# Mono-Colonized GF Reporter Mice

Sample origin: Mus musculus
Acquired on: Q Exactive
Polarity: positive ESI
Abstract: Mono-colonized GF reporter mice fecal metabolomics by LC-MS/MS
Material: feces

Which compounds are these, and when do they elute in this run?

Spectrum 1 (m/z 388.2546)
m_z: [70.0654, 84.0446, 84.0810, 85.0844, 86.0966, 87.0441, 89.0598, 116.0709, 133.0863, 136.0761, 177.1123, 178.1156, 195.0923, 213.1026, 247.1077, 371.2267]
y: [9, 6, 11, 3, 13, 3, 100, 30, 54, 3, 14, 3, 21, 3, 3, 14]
ion: [null, null, null, null, null, null, "C4H9O2+", null, "C6H13O3+", null, "C8H17O4+", null, null, null, null, "C16H35O9+ (loss of NH3)"]
Spectrum 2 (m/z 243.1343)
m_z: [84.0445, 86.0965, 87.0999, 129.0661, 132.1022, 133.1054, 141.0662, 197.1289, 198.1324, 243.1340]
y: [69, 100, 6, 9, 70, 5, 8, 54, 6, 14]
ion: ["C4H6NO+", "C5H12N+", null, "C5H9N2O2+", "C6H14NO2+", null, null, "C10H17N2O2+ (loss of CH2O2)", null, "C11H19N2O4+ (precursor)"]
Spectrum 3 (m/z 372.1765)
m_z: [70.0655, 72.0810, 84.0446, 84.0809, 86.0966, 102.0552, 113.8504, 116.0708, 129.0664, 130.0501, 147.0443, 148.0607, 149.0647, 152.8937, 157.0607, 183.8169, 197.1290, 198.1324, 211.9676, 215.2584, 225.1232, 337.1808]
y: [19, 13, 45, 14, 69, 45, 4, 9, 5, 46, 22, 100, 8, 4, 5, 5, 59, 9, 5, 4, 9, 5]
ion: ["C4H8N+", "C4H10N+", "C4H6NO+", "C5H10N+", "C5H12N+", "C4H8NO2+", null, "C5H10NO2+", "C5H9N2O2+", "C5H8NO3+", "C9H7O2+", "C5H10NO4+", null, null, "C6H9N2O3+", null, "C10H17N2O2+", null, null, null, "C11H17N2O3+", null]
Spectrum 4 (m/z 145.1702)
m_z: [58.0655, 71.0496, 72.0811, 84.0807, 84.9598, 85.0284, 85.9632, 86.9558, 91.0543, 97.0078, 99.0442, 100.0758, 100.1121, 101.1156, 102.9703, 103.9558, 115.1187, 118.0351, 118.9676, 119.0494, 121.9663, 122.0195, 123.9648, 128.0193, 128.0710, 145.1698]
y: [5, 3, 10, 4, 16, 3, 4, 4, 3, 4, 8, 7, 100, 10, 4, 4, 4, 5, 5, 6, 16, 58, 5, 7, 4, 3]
ion: ["C3H8N+ (loss of C5H13N)", null, "C4H10N+ (loss of C4H11N)", null, null, null, null, null, null, null, null, null, "C6H14N+ (loss of C2H7N)", null, null, null, null, null, null, null, null, null, null, null, null, "C8H21N2+ (precursor)"]
Spectrum 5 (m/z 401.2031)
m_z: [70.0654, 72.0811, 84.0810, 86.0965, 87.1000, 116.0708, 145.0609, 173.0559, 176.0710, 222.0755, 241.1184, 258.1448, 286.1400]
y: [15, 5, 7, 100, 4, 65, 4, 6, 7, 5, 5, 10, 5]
ion: ["C4H8N+", "C4H10N+", "C5H10N+", "C5H12N+", null, "C5H10NO2+", "C5H9N2O3+", "C6H9N2O4+", "C10H10NO2+", "C11H12NO4+", "C11H17N2O4+", "C11H20N3O4+", "C12H20N3O5+"]
Spectrum 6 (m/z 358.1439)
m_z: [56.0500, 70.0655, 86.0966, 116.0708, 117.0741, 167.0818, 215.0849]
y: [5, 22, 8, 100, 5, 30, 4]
ion: ["C3H6N+", "C4H8N+", "C5H12N+", "C5H10NO2+", null, "C8H11N2O2+", null]
Spectrum 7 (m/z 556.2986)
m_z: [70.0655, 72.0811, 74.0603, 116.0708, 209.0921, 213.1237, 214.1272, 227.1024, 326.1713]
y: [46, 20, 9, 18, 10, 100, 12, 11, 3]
ion: ["C4H8N+", "C4H10N+", "C3H8NO+", "C5H10NO2+", "C10H13N2O3+", "C10H17N2O3+", null, "C10H15N2O4+", null]
Spectrum 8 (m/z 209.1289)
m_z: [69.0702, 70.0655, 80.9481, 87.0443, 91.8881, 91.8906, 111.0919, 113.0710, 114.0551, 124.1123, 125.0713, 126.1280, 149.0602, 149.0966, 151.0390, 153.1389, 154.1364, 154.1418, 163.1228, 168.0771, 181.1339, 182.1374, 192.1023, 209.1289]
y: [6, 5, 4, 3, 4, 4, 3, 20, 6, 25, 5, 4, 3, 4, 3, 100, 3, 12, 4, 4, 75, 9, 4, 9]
ion: ["C5H9+", "C4H8N+", null, null, null, null, null, "C5H9N2O+ (loss of C6H8O)", "C5H8NO2+ (loss of C6H9N)", "C8H14N+ (loss of C3H3NO2)", "C6H9N2O+ (loss of C5H8O)", "C8H16N+ (loss of C3HNO2)", null, null, null, "C9H17N2+ (loss of C2O2)", null, null, "C10H15N2+ (loss of CH2O2)", null, "C10H17N2O+ (loss of CO)", null, null, "C11H17N2O2+ (precursor)"]
Spectrum 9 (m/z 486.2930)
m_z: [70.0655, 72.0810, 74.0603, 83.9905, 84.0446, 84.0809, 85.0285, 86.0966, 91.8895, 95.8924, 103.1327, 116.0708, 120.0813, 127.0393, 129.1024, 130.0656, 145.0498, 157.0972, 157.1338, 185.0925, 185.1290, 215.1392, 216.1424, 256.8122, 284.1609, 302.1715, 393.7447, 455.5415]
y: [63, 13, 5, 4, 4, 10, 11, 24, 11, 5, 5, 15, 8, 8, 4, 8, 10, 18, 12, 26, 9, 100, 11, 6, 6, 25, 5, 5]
ion: ["C4H8N+", "C4H10N+", "C3H8NO+", null, "C4H6NO+", "C5H10N+", "C4H5O2+", "C5H12N+", null, null, null, "C5H10NO2+", "C8H10N+", "C6H7O3+", "C6H13N2O+", "C9H8N+", "C6H9O4+", "C7H13N2O2+", "C8H17N2O+", "C8H13N2O3+", "C9H17N2O2+", "C10H19N2O3+", null, null, "C13H22N3O4+", "C13H24N3O5+", null, null]
Spectrum 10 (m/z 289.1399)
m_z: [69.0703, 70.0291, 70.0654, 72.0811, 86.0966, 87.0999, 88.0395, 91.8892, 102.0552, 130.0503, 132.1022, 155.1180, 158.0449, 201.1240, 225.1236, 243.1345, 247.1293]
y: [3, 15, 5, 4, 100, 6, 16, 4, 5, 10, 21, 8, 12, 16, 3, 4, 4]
ion: [null, "C3H4NO+", "C4H8N+", "C4H10N+", "C5H12N+", null, "C3H6NO2+", null, "C4H8NO2+", "C5H8NO3+", "C6H14NO2+", "C8H15N2O+", "C6H8NO4+", "C9H17N2O3+ (loss of C3H4O3)", null, "C11H19N2O4+ (loss of CH2O2)", "C10H19N2O5+ (loss of C2H2O)"]
Spectrum 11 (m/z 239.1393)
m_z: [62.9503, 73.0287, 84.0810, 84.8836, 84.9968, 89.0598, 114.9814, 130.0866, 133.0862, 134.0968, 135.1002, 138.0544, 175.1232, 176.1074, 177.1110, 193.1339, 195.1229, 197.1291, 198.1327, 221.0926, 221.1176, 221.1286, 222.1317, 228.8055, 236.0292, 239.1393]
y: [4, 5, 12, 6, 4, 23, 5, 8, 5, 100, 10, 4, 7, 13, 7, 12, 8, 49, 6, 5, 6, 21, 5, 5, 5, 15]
ion: [null, "C3H5O2+", "C5H10N+", null, null, null, null, "C6H12NO2+", null, "C9H12N+", null, "C7H8NO2+", "C11H15N2+ (loss of CH2O2 + H2O)", "C11H14NO+ (loss of CH5NO2)", null, "C11H17N2O+ (loss of CH2O2)", null, "C10H17N2O2+ (loss of C2H2O)", null, null, null, "C12H17N2O2+ (loss of H2O)", null, null, null, "C12H19N2O3+ (precursor)"]
Spectrum 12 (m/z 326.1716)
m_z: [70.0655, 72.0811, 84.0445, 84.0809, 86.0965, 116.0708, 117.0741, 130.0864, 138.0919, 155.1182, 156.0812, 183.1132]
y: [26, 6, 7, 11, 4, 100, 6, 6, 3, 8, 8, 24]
ion: ["C4H8N+", "C4H10N+", "C4H6NO+", "C5H10N+", null, "C5H10NO2+", null, "C6H12NO2+", null, "C8H15N2O+", "C11H10N+", "C9H15N2O2+"]
Spectrum 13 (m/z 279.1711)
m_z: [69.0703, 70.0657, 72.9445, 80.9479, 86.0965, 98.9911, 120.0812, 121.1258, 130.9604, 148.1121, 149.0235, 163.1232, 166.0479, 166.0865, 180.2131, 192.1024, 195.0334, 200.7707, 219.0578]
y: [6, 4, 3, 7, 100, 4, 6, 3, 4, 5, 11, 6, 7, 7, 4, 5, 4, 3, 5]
ion: ["C5H9+", null, null, null, "C5H12N+", null, "C8H10N+", null, null, "C10H14N+", "C8H5O3+", "C10H15N2+", null, "C9H12NO2+", null, "C11H14NO2+ (loss of C4H9NO)", null, null, null]
Spectrum 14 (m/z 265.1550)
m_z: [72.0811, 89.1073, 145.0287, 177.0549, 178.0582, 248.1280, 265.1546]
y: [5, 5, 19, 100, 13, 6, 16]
ion: ["C4H10N+", "C4H13N2+", "C9H5O2+", "C10H9O3+ feruloyl acylium", null, "C14H18NO3+ (loss of NH3)", "C14H21N2O3+ (precursor)"]
Spectrum 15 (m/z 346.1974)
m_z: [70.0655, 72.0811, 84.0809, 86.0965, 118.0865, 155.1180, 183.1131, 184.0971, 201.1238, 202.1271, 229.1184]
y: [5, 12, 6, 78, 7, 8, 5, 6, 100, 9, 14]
ion: ["C4H8N+", "C4H10N+", "C5H10N+", "C5H12N+", "C5H12NO2+", "C8H15N2O+", "C9H15N2O2+", "C9H14NO3+", "C9H17N2O3+", null, "C10H17N2O4+"]
Spectrum 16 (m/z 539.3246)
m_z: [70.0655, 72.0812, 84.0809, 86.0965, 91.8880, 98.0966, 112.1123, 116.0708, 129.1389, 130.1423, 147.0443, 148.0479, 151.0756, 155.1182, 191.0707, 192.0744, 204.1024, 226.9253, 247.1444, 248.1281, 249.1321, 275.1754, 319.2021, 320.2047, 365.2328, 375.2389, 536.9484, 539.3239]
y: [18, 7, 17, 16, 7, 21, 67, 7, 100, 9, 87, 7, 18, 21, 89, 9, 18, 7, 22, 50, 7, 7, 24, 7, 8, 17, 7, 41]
ion: ["C4H8N+", "C4H10N+", "C5H10N+", "C5H12N+", null, "C6H12N+", "C7H14N+", "C5H10NO2+", "C7H17N2+", null, "C9H7O2+", null, "C9H11O2+", "C8H15N2O+", "C11H11O3+", null, "C12H14NO2+", null, "C14H19N2O2+", "C14H18NO3+", null, "C16H23N2O2+", "C18H27N2O3+", null, null, "C20H31N4O3+", null, "C30H43N4O5+ (precursor)"]
Spectrum 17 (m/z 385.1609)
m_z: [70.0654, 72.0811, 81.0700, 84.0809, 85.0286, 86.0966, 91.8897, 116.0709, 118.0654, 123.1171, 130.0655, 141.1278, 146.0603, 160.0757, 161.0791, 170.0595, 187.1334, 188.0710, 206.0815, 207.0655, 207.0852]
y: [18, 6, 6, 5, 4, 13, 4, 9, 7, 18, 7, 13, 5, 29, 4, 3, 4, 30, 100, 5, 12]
ion: ["C4H8N+", "C4H10N+", "C6H9+", "C5H10N+", null, "C5H12N+", null, "C5H10NO2+", "C8H8N+", "C9H15+", "C9H8N+", "C9H17O+", "C9H8NO+", "C10H10NO+", null, null, null, "C11H10NO2+", "C11H12NO3+", "C11H11O4+", null]
Spectrum 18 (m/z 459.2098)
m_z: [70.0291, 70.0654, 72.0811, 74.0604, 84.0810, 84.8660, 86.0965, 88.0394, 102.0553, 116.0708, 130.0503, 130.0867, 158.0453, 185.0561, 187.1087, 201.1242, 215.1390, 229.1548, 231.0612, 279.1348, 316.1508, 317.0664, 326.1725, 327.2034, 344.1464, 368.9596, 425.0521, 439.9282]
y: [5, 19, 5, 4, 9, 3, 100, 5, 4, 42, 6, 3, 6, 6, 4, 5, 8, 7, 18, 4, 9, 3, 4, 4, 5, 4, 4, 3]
ion: ["C3H4NO+", "C4H8N+", "C4H10N+", null, "C5H10N+", null, "C5H12N+", "C3H6NO2+", null, "C5H10NO2+", "C5H8NO3+", null, "C6H8NO4+", "C7H9N2O4+", "C8H15N2O3+", "C9H17N2O3+", "C10H19N2O3+", "C11H21N2O3+", "C8H11N2O6+", "C14H19N2O4+", "C13H22N3O6+", null, "C15H24N3O5+", null, "C14H22N3O7+", null, null, null]
Spectrum 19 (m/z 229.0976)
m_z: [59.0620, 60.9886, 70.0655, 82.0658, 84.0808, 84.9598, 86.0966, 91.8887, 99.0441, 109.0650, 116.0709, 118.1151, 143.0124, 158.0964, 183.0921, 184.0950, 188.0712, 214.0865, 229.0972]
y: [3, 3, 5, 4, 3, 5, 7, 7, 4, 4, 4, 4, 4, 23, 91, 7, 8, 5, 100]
ion: [null, null, "C4H8N+", "C5H8N+", null, null, null, null, "C5H7O2+", null, null, null, null, "C11H12N+ (loss of C2HNO2)", "C12H11N2+ (loss of CH2O2)", null, "C11H10NO2+ (loss of C2H3N)", null, "C13H13N2O2+ (precursor)"]
Spectrum 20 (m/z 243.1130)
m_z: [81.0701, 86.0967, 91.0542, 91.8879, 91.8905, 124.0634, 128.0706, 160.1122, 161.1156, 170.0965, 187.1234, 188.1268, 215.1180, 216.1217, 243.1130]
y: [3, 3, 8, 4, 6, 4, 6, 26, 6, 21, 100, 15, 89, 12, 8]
ion: [null, null, "C7H7+", null, null, null, "C6H10NO2+", "C11H14N+ (loss of C3HNO2)", null, "C12H12N+ (loss of C2H3NO2)", "C12H15N2+ (loss of C2O2)", null, "C13H15N2O+ (loss of CO)", null, "C14H15N2O2+ (precursor)"]
Spectrum 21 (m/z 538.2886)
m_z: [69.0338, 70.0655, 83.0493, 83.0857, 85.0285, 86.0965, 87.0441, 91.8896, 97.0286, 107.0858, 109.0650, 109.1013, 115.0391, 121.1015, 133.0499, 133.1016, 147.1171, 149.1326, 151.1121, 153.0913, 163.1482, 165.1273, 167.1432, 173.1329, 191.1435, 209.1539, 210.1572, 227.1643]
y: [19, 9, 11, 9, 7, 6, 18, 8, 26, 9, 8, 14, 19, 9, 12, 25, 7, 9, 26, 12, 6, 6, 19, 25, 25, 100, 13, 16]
ion: ["C4H5O+", null, "C5H7O+", "C6H11+", "C4H5O2+", null, "C4H7O2+", null, "C5H5O2+", "C8H11+", "C7H9O+", "C8H13+", "C5H7O3+", "C9H13+", "C5H9O4+", "C10H13+", "C11H15+", "C11H17+", "C10H15O+", "C9H13O2+", "C12H19+", "C11H17O+", "C11H19O+", "C13H17+", "C13H19O+", "C13H21O2+", null, "C13H23O3+"]
Spectrum 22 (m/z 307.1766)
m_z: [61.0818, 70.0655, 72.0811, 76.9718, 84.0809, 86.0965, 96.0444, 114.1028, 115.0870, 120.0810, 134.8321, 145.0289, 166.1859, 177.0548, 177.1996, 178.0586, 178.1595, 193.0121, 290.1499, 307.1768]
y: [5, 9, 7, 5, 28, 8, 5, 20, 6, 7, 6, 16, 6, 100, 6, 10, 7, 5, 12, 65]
ion: [null, "C4H8N+", "C4H10N+", null, "C5H10N+", "C5H12N+", "C5H6NO+", "C5H12N3+", "C5H11N2O+", "C8H10N+", null, "C9H5O2+", null, "C10H9O3+", null, null, "C12H20N+", null, "C15H20N3O3+ (loss of NH3)", "C15H23N4O3+ (precursor)"]

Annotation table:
1 (388.2546): Ion formula C16H38NO9+; adduct and structure open. Estimated probability 0.99. RT = 2.4 min
2 (243.1343): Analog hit: Pyroglutamylvaline | CC(C)C(NC(=O)C1CCC(=O)N1)C(=O)O | [M+H]+ | delta +14.0157 | +CH2. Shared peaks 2, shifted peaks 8. Formula C11H18N2O4, [M+H]+. Likely change: one more CH2 (methylated form or homolog). The scaffold is a hypothesis. RT = 2.3 min
3 (372.1765): C16H26N3O7+; most likely C16H25N3O7 as [M+H]+. No structure assigned. RT = 2.1 min.
Ranked candidates: CC(C)CC(NC(=O)C1CCC(=O)N1)C(=O)NC(CCC(=O)O)C(=O)O as [M+H]+ (in silico) (15%); Glu-Leu-Glu, CC(C)CC(NC(=O)C(N)CCC(=O)O)C(=O)NC(CCC(=O)O)C(=O)O as [M+H-H2O]+ (10%); not listed (75%)
4 (145.1702): C8H21N2+; most likely C8H20N2 as [M+H]+. No structure assigned. RT = 1.8 min
5 (401.2031): C17H29N4O7+; most likely C17H28N4O7 as [M+H]+. No structure assigned. RT = 2.2 min
6 (358.1439): C15H24N3O5S+; most likely C15H23N3O5S as [M+H]+. No structure assigned. Estimated probability 0.93. RT = 2.4 min.
Ranked candidates: CSCCC(NC(=O)C1CCC(=O)N1)C(=O)N1CCCC1C(=O)O as [M+H]+ (in silico) (20%); Glu-Met-Pro, CSCCC(NC(=O)C(N)CCC(=O)O)C(=O)N1CCCC1C(=O)O as [M+H-H2O]+ (5%); not listed (75%)
7 (556.2986): C25H42N5O9+; most likely C25H41N5O9 as [M+H]+. No structure assigned. Class: Polypeptides. RT = 2.2 min.
Ranked candidates for C25H41N5O9 [M+H]+: CC(=O)NC(C(=O)NC(C(=O)NC(C(=O)N1CCCC1C(=O)N1CCCC1C(=O)O)C(C)C)C(C)O)C(C)O (in silico) (20%); not listed (80%)
8 (209.1289): Ion formula probably C11H17N2O2+. Estimated probability 0.83. RT = 2.3 min
9 (486.2930): C22H40N5O7+; most likely C22H39N5O7 as [M+H]+. No structure assigned. RT = 2.4 min.
Ranked candidates for C22H39N5O7 [M+H]+: CC(C)CC(NC(=O)C(C)N)C(=O)NC(CO)C(=O)N1CCCC1C(=O)NC(C(=O)O)C(C)C (in silico) (6%); CC(C)CC(N)C(=O)NC(C)C(=O)NC(CO)C(=O)N1CCCC1C(=O)NC(C(=O)O)C(C)C (in silico) (6%); not listed (88%)
10 (289.1399): C12H21N2O6+; most likely C12H20N2O6 as [M+H]+. No structure assigned. Estimated probability 0.99. RT = 2.1 min
11 (239.1393): C12H19N2O3+; most likely C12H18N2O3 as [M+H]+. No structure assigned. Class: Carboxylic acids and derivatives. RT = 2.3 min.
Ranked candidates for C12H18N2O3 [M+H]+: CC(=O)NC(CCCCn1cccc1)C(=O)O (in silico) (13%); CC(=O)c1cccn1CCCCC(N)C(=O)O (in silico) (6%); not listed (81%)
12 (326.1716): Ion formula C15H24N3O5+; adduct and structure open. RT = 2.3 min.
Ranked candidates: Glu-Val-Pro, CC(C)C(NC(=O)C(N)CCC(=O)O)C(=O)N1CCCC1C(=O)O as [M+H-H2O]+ (10%); CC(C)C(NC(=O)C1CCC(=O)N1)C(=O)N1CCCC1C(=O)O as [M+H]+ (in silico) (7%); not listed (83%)
13 (279.1711): C15H23N2O3+; most likely C15H22N2O3 as [M+H]+. No structure assigned. Estimated probability 0.95. RT = 2.5 min.
Ranked candidates for C15H22N2O3 [M+H]+: H-Leu-Phe-OH, CC(C)CC(N)C(=O)NC(Cc1ccccc1)C(=O)O (20%); H-Ile-Phe, CCC(C)C(N)C(=O)NC(Cc1ccccc1)C(=O)O (12%); not listed (68%)
14 (265.1550): Feruloylputrescine, C14H20N2O3, [M+H]+, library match (level 2). SMILES COc1cc(C=CC(=O)NCCCCN)ccc1O. RT = 2.0 min
15 (346.1974): C15H28N3O6+; most likely C15H27N3O6 as [M+H]+. No structure assigned. RT = 2.3 min.
Ranked candidates for C15H27N3O6 [M+H]+: Leu-Asp-Val, CC(C)CC(N)C(=O)NC(CC(=O)O)C(=O)NC(C(=O)O)C(C)C (14%); Asp-Leu-Val, CC(C)CC(NC(=O)C(N)CC(=O)O)C(=O)NC(C(=O)O)C(C)C (13%); Asp-Ile-Val, CCC(C)C(NC(=O)C(N)CC(=O)O)C(=O)NC(C(=O)O)C(C)C (8%); Ile-Asp-Val, CCC(C)C(N)C(=O)NC(CC(=O)O)C(=O)NC(C(=O)O)C(C)C (5%); not listed (60%)
16 (539.3246): C30H43N4O5+; most likely C30H42N4O5 as [M+H]+. No structure assigned. RT = 2.5 min.
Ranked candidates for C30H42N4O5 [M+H]+: COc1ccc(C=CC(=O)N2CCCCNCCCNC(c3ccc(O)cc3)CC(=O)NCCC2)cc1OC (in silico) (13%); not listed (87%)
17 (385.1609): C17H25N2O8+; most likely C17H21NO8 as [M+NH4]+. No structure assigned. Estimated probability 0.95. RT = 2.5 min
18 (459.2098): C19H31N4O9+; most likely C19H30N4O9 as [M+H]+. No structure assigned. Class: Polypeptides. RT = 2.2 min.
Ranked candidates for C19H30N4O9 [M+H]+: CC(C)CC(NC(=O)C(CC(=O)O)NC(=O)C(N)CC(=O)O)C(=O)N1CCCC1C(=O)O (in silico) (5%); CCC(C)C(NC(=O)C(CC(=O)O)NC(=O)C(N)CC(=O)O)C(=O)N1CCCC1C(=O)O (in silico) (5%); not listed (90%)
19 (229.0976): Ion formula probably C13H13N2O2+. Estimated probability 0.76. RT = 2.3 min.
Ranked candidates for C13H12N2O2 [M+H]+: CC1=NC(C(=O)O)Cc2c1[nH]c1ccccc21 (32%); not listed (68%)
20 (243.1130): Ion formula C14H15N2O2+; adduct and structure open. RT = 2.6 min
21 (538.2886): Ion formula probably C24H44NO12+. Estimated probability 0.74. RT = 2.5 min
22 (307.1766): [M+H]+ of C15H22N4O3: Feruloyl agmatine, COc1cc(C=CC(=O)NCCCCNC(=N)N)ccc1O, or an isomer much like it. RT = 2.4 min.
Ranked candidates for C15H22N4O3 [M+H]+: Feruloyl agmatine, COc1cc(C=CC(=O)NCCCCNC(=N)N)ccc1O (44%); not listed (56%)
